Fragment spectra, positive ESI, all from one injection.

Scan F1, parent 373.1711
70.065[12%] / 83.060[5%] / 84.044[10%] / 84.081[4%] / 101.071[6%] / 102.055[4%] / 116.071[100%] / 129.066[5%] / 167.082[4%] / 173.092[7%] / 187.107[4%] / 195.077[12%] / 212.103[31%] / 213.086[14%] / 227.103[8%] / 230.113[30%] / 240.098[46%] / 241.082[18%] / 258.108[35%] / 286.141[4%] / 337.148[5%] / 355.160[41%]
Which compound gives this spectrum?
Ion C15H25N4O7+, likely [M+H]+ of C15H24N4O7; structure open. Likely class: Carboxylic acids and derivatives. It comes off at 6.9 min.
Peak formulas, by exact mass: 70.065 C4H8N+; 83.060 C4H7N2+; 84.044 C4H6NO+; 84.081 C5H10N+; 101.071 C4H9N2O+; 102.055 C4H8NO2+; 116.071 C5H10NO2+; 129.066 C5H9N2O2+; 173.092 C7H13N2O3+; 195.077 C9H11N2O3+; 212.103 C9H14N3O3+; 213.086 C9H13N2O4+; 227.103 C10H15N2O4+; 230.113 C9H16N3O4+; 240.098 C10H14N3O4+; 241.082 C10H13N2O5+; 258.108 C10H16N3O5+; 355.160 C15H23N4O6+ (H2O lost)

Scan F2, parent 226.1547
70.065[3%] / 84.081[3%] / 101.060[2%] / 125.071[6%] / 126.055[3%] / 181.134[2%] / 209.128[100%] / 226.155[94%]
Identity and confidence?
Ion C11H20N3O2+, likely [M+H]+ of C11H19N3O2; structure open. Likely class: Carboxylic acids and derivatives. It comes off at 6.8 min.
Peak formulas, by exact mass: 125.071 C6H9N2O+; 209.128 C11H17N2O2+ (NH3 lost); 226.155 C11H20N3O2+ (precursor)
Chance of each structure for C11H19N3O2 [M+H]+: NCCCCC1NC(=O)C2CCCN2C1=O, p=0.40; other, p=0.60

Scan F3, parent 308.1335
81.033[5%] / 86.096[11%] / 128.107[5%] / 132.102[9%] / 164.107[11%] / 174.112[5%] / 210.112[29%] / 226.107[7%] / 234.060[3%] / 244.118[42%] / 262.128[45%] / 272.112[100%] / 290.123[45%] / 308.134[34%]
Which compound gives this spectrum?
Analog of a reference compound (CC(C)CC(NC(C=O)C(O)C(O)C(O)CO)C(=O)O); mass difference +13.9793, +O -H2. Ion C12H22NO8+, neutral C12H21NO8. The scaffold is a hypothesis. It comes off at 6.8 min.
Peak formulas, by exact mass: 86.096 C5H12N+; 128.107 C7H14NO+; 132.102 C6H14NO2+; 164.107 C10H14NO+; 174.112 C8H16NO3+; 210.112 C11H16NO3+ (CH6O5 lost); 226.107 C11H16NO4+ (CH6O4 lost); 234.060 C8H12NO7+ (C4H10O lost); 244.118 C11H18NO5+ (CH2O2 + H2O lost); 262.128 C11H20NO6+ (CH2O2 lost); 272.112 C12H18NO6+ (2 H2O lost); 290.123 C12H20NO7+ (H2O lost); 308.134 C12H22NO8+ (precursor)

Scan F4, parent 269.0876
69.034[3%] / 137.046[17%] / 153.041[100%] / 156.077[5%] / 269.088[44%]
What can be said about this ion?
Ion C10H13N4O5+, likely [M+H]+ of C10H12N4O5; structure open. It comes off at 6.8 min.
Peak formulas, by exact mass: 137.046 C5H5N4O+; 153.041 C5H5N4O2+; 156.077 C6H10N3O2+; 269.088 C10H13N4O5+ (precursor)

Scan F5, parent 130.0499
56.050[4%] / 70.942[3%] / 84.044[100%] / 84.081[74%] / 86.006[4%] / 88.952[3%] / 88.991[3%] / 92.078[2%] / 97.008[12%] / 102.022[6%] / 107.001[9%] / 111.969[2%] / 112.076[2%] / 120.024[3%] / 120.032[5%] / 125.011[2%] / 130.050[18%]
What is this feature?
Composition C5H8NO3+; not identified further. Likely class: Carboxylic acids and derivatives. It comes off at 6.6 min.
Peak formulas, by exact mass: 84.044 C4H6NO+ (CH2O2 lost); 130.050 C5H8NO3+ (precursor)
Chance of each structure: Pyroglutamic acid, O=C1CCC(C(=O)O)N1 as [M+H]+, p=0.31; glutamic acid, NC(CCC(=O)O)C(=O)O as [M+H-H2O]+, p=0.11; 4-hydroxy-2,3-dihydro-1H-pyrrole-2-carboxylic acid, O=C(O)C1CC(O)=CN1 as [M+H]+, p=0.05; other, p=0.53

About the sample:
Species: Homo sapiens
Preparation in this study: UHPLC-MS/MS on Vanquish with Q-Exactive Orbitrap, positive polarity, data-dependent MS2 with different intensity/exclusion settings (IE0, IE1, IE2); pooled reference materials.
Treatment: omnivore diet
Material: stool
Method: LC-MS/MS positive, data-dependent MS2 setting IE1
Extract: wet
Study: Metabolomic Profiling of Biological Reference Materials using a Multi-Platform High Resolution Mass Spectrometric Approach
